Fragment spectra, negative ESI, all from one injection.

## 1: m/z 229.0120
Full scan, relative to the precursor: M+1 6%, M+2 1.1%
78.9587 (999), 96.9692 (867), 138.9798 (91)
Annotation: Ion formula C5H10O8P-; adduct and structure open. Estimated probability 1.00. Retention time: 6.4 min. Collision energy 35.
Assigned peaks: 78.9587 = O3P-; 96.9692 = H2O4P-; 138.9798 = C2H4O5P- loss of C3H6O3

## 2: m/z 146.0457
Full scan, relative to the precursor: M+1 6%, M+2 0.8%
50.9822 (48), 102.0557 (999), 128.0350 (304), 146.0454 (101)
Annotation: Likely formula C5H9NO4 ([M-H]-, ion C5H8NO4-). Estimated probability 0.97. Retention time: 6.4 min. Collision energy 35.
Candidates for C5H9NO4 [M-H]-, with the chance of each: glutamic acid, NC(CCC(=O)O)C(=O)O 0.32; other 0.68
Assigned peaks: 102.0557 = C4H8NO2- loss of CO2; 128.0350 = C5H6NO3- loss of H2O; 146.0454 = C5H8NO4- precursor

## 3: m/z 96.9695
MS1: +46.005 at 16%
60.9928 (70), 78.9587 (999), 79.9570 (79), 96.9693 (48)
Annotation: Ion formula H2O4P-; adduct and structure open. May be an in-source fragment. Estimated probability 0.97. Retention time: 6.2 min. Collision energy 35.
Assigned peaks: 78.9587 = O3P- loss of H2O; 96.9693 = H2O4P- precursor

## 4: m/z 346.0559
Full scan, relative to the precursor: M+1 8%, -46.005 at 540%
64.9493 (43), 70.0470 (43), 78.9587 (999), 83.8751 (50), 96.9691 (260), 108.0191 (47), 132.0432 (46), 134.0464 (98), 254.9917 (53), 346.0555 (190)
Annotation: Ion formula C10H13N5O7P-; adduct and structure open. Likely class: Purine nucleotides. Estimated probability 1.00. Retention time: 6.3 min. Collision energy 35.
Assigned peaks: 78.9587 = O3P-; 96.9691 = H2O4P-; 108.0191 = C4H2N3O-; 254.9917 = C7H4N4O5P- loss of C3H9NO2; 346.0555 = C10H13N5O7P- precursor

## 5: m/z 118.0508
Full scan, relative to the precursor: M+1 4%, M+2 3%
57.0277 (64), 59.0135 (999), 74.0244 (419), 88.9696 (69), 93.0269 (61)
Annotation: Ion formula C4H8NO3-; adduct and structure open. Estimated probability 0.93. Retention time: 6.2 min. Collision energy 35.
Candidates for C4H9NO3 [M-H]-, with the chance of each: .gamma.-Amino-.beta.-hydroxybutyric acid, NCC(O)CC(=O)O 0.26; other 0.74
Assigned peaks: 59.0135 = C2H3O2- loss of C2H5NO; 74.0244 = C2H4NO2- loss of C2H4O

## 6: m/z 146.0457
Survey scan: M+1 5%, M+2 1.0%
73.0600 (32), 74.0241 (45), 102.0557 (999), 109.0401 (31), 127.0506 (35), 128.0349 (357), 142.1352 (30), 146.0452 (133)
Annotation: Ion formula C5H8NO4-; adduct and structure open. Likely class: Carboxylic acids and derivatives. Estimated probability 1.00. Retention time: 6.3 min. Collision energy 35.
Assigned peaks: 74.0241 = C2H4NO2- loss of C3H4O2; 102.0557 = C4H8NO2- loss of CO2; 128.0349 = C5H6NO3- loss of H2O; 146.0452 = C5H8NO4- precursor

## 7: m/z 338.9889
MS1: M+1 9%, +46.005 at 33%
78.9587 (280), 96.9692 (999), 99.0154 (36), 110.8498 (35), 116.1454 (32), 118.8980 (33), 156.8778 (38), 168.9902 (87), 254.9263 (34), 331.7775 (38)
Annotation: Ion formula C6H13O12P2-; adduct and structure open. Estimated probability 1.00. Retention time: 6.2 min. Collision energy 35.
Candidates, with the chance of each: 1,6-di-O-phosphono-fructose, O=C(COP(=O)(O)O)C(O)C(O)C(O)COP(=O)(O)O as [M-H]- 0.30; Dihydroxyacetone phosphate, O=C(CO)COP(=O)(O)O as [2M-H]- 0.20; Fosfructose, O=P(O)(O)OCC1OC(O)(COP(=O)(O)O)C(O)C1O as [M-H]- 0.15; other 0.35
Assigned peaks: 78.9587 = O3P-; 96.9692 = H2O4P-; 168.9902 = C3H6O6P-

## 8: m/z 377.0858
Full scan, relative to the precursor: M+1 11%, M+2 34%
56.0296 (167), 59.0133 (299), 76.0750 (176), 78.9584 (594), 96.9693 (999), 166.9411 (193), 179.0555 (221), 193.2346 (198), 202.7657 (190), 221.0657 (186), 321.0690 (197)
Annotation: Ion formula C11H22O12P-; adduct and structure open. Estimated probability 0.93. Retention time: 6.4 min. Collision energy 35.
Candidates for C11H23O12P [M-H]-, with the chance of each: alpha-Rhap-(1->4)-ribitol-5-phosphate, CC1OC(OC(COP(=O)(O)O)C(O)C(O)CO)C(O)C(O)C1O 0.10; other 0.90
Assigned peaks: 59.0133 = C2H3O2-; 78.9584 = O3P-; 96.9693 = H2O4P-; 179.0555 = C6H11O6-; 221.0657 = C8H13O7-

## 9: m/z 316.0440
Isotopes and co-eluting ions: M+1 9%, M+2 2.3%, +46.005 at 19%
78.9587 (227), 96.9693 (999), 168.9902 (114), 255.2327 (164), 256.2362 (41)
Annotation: Likely formula C8H16NO10P ([M-H]-, ion C8H15NO10P-). Estimated probability 0.97. Retention time: 6.2 min. Collision energy 35.
Assigned peaks: 78.9587 = O3P-; 96.9693 = H2O4P-; 168.9902 = C3H6O6P-

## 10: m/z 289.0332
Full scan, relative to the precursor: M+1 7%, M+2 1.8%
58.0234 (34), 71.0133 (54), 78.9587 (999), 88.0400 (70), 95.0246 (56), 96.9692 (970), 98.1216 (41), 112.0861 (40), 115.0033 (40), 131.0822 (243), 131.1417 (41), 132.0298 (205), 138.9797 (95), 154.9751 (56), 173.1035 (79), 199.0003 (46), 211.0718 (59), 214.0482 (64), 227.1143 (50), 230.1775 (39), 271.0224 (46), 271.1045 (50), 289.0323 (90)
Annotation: Likely formula C7H15O10P ([M-H]-, ion C7H14O10P-). Likely class: Organooxygen compounds. Estimated probability 0.97. Retention time: 6.4 min. Collision energy 35.
Candidates for C7H15O10P [M-H]-, with the chance of each: Sedoheptulose 7-phosphate, O=C(CO)C(O)C(O)C(O)C(O)COP(=O)(O)O 0.49; O=P(O)(O)OCC1OC(O)(CO)C(O)C(O)C1O 0.04; other 0.47
Assigned peaks: 71.0133 = C3H3O2-; 78.9587 = O3P-; 96.9692 = H2O4P-; 115.0033 = C4H3O4-; 138.9797 = C2H4O5P-; 154.9751 = C2H4O6P-; 199.0003 = C4H8O7P- loss of C3H6O3; 271.0224 = C7H12O9P- loss of H2O; 289.0323 = C7H14O10P- precursor

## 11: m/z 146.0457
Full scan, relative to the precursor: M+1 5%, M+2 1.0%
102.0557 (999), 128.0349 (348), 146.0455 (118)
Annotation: Ion formula C5H8NO4-; adduct and structure open. Likely class: Carboxylic acids and derivatives. Estimated probability 1.00. Retention time: 6.2 min. Collision energy 35.
Assigned peaks: 102.0557 = C4H8NO2- loss of CO2; 128.0349 = C5H6NO3- loss of H2O; 146.0455 = C5H8NO4- precursor

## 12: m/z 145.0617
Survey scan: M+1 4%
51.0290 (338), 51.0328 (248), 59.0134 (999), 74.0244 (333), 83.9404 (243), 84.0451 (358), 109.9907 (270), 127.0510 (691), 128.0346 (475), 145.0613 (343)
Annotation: Likely formula C5H10N2O3 ([M-H]-, ion C5H9N2O3-). Estimated probability 0.92. Retention time: 6.4 min. Collision energy 35.
Candidates for C5H10N2O3 [M-H]-, with the chance of each: Glutamine, NC(=O)CCC(N)C(=O)O 0.31; 4,4-diamino-5-oxopentanoic acid, NC(N)(C=O)CCC(=O)O 0.03; other 0.66
Assigned peaks: 59.0134 = C2H3O2- loss of C3H6N2O; 74.0244 = C2H4NO2- loss of C3H5NO; 84.0451 = C4H6NO- loss of CH3NO2; 127.0510 = C5H7N2O2- loss of H2O; 128.0346 = C5H6NO3- loss of NH3; 145.0613 = C5H9N2O3- precursor

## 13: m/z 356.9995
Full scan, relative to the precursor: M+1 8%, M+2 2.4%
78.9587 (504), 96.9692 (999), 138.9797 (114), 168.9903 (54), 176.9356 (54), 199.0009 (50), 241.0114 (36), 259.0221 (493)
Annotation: Ion formula C6H15O13P2-; adduct and structure open. Estimated probability 0.99. Retention time: 6.3 min. Collision energy 35.
Assigned peaks: 78.9587 = O3P-; 96.9692 = H2O4P-; 138.9797 = C2H4O5P-; 168.9903 = C3H6O6P-; 199.0009 = C4H8O7P-; 259.0221 = C6H12O9P- loss of H3PO4

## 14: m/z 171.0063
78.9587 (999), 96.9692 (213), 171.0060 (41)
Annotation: Ion formula C3H8O6P-; adduct and structure open. Estimated probability 1.00. Retention time: 6.4 min. Collision energy 35.
Assigned peaks: 78.9587 = O3P- loss of C3H8O3; 96.9692 = H2O4P- loss of C3H6O2; 171.0060 = C3H8O6P- precursor

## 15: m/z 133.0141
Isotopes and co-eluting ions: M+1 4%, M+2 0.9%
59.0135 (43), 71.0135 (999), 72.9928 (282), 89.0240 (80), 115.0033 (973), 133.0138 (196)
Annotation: Ion formula C4H5O5-; adduct and structure open. Likely class: Hydroxy acids and derivatives. Estimated probability 1.00. Retention time: 6.3 min. Collision energy 35.
Assigned peaks: 59.0135 = C2H3O2- loss of C2H2O3; 71.0135 = C3H3O2- loss of CH2O3; 72.9928 = C2HO3- loss of C2H4O2; 89.0240 = C3H5O3- loss of CO2; 115.0033 = C4H3O4- loss of H2O; 133.0138 = C4H5O5- precursor

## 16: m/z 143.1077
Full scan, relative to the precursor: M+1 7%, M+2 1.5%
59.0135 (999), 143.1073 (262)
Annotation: Likely formula C8H16O2 ([M-H]-, ion C8H15O2-). Estimated probability 0.95. Retention time: 6.2 min. Collision energy 35.
Candidates for C8H16O2 [M-H]-, with the chance of each: Hexyl acetate, CCCCCCOC(C)=O 0.25; other 0.75
Assigned peaks: 59.0135 = C2H3O2- loss of C6H12; 143.1073 = C8H15O2- precursor

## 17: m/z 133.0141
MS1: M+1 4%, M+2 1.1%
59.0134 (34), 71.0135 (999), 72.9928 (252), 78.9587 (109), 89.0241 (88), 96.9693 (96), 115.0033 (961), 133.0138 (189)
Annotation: Ion formula C4H5O5-; adduct and structure open. Estimated probability 1.00. Retention time: 6.4 min. Collision energy 35.
Assigned peaks: 71.0135 = C3H3O2- loss of CH2O3; 72.9928 = C2HO3- loss of C2H4O2; 89.0241 = C3H5O3- loss of CO2; 115.0033 = C4H3O4- loss of H2O; 133.0138 = C4H5O5- precursor

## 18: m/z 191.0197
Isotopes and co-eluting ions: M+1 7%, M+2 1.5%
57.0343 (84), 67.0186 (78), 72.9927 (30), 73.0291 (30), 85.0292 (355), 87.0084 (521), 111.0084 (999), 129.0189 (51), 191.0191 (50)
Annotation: Citric acid, C6H8O7, [M-H]-, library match (level 2). SMILES O=C(O)CC(O)(CC(=O)O)C(=O)O. Class: Organic acids and derivatives > Carboxylic acids and derivatives. Retention time: 6.2 min. Collision energy 35.
Assigned peaks: 57.0343 = C3H5O-; 67.0186 = C4H3O-; 85.0292 = C4H5O2-; 87.0084 = C3H3O3-; 111.0084 = C5H3O3- loss of CH4O4; 129.0189 = C5H5O4- loss of CH2O3; 191.0191 = C6H7O7- precursor

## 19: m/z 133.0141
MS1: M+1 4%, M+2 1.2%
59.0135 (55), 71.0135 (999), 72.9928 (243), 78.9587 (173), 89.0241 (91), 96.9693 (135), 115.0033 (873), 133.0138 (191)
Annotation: Ion formula C4H5O5-; adduct and structure open. Estimated probability 1.00. Retention time: 6.4 min. Collision energy 35.
Assigned peaks: 59.0135 = C2H3O2- loss of C2H2O3; 71.0135 = C3H3O2- loss of CH2O3; 72.9928 = C2HO3- loss of C2H4O2; 89.0241 = C3H5O3- loss of CO2; 115.0033 = C4H3O4- loss of H2O; 133.0138 = C4H5O5- precursor

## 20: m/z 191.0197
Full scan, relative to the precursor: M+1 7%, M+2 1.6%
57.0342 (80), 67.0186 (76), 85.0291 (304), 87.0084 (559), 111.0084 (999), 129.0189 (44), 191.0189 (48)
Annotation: Putatively Citric acid (C6H8O7, [M-H]-): O=C(O)CC(O)(CC(=O)O)C(=O)O. (Carboxylic acids and derivatives). Retention time: 6.3 min. Collision energy 35.
Assigned peaks: 57.0342 = C3H5O-; 67.0186 = C4H3O-; 85.0291 = C4H5O2-; 87.0084 = C3H3O3-; 111.0084 = C5H3O3- loss of CH4O4; 129.0189 = C5H5O4- loss of CH2O3; 191.0189 = C6H7O7- precursor

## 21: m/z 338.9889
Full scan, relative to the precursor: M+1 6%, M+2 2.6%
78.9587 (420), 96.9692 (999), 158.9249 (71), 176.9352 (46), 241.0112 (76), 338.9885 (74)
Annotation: Likely formula C6H14O12P2 ([M-H]-, ion C6H13O12P2-). Likely class: Organooxygen compounds. Estimated probability 0.99. Retention time: 6.4 min. Collision energy 35.
Candidates for C6H14O12P2 [M-H]-, with the chance of each: Fosfructose, O=P(O)(O)OCC1OC(O)(COP(=O)(O)O)C(O)C1O 0.30; 1,6-di-O-phosphono-fructose, O=C(COP(=O)(O)O)C(O)C(O)C(O)COP(=O)(O)O 0.14; Fructose 2,6-bisphosphate, O=P(O)(O)OCC1OC(CO)(OP(=O)(O)O)C(O)C1O 0.13; other 0.43
Assigned peaks: 78.9587 = O3P-; 96.9692 = H2O4P-; 241.0112 = C6H10O8P- loss of H3PO4; 338.9885 = C6H13O12P2- precursor

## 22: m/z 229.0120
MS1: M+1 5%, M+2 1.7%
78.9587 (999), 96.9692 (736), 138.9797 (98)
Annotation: Ion formula C5H10O8P-; adduct and structure open. Estimated probability 1.00. Retention time: 6.3 min. Collision energy 35.
Assigned peaks: 78.9587 = O3P-; 96.9692 = H2O4P-; 138.9797 = C2H4O5P- loss of C3H6O3

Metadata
Sample origin: Vibrio cholerae
Instrument: Thermo Fusion Orbitrap
This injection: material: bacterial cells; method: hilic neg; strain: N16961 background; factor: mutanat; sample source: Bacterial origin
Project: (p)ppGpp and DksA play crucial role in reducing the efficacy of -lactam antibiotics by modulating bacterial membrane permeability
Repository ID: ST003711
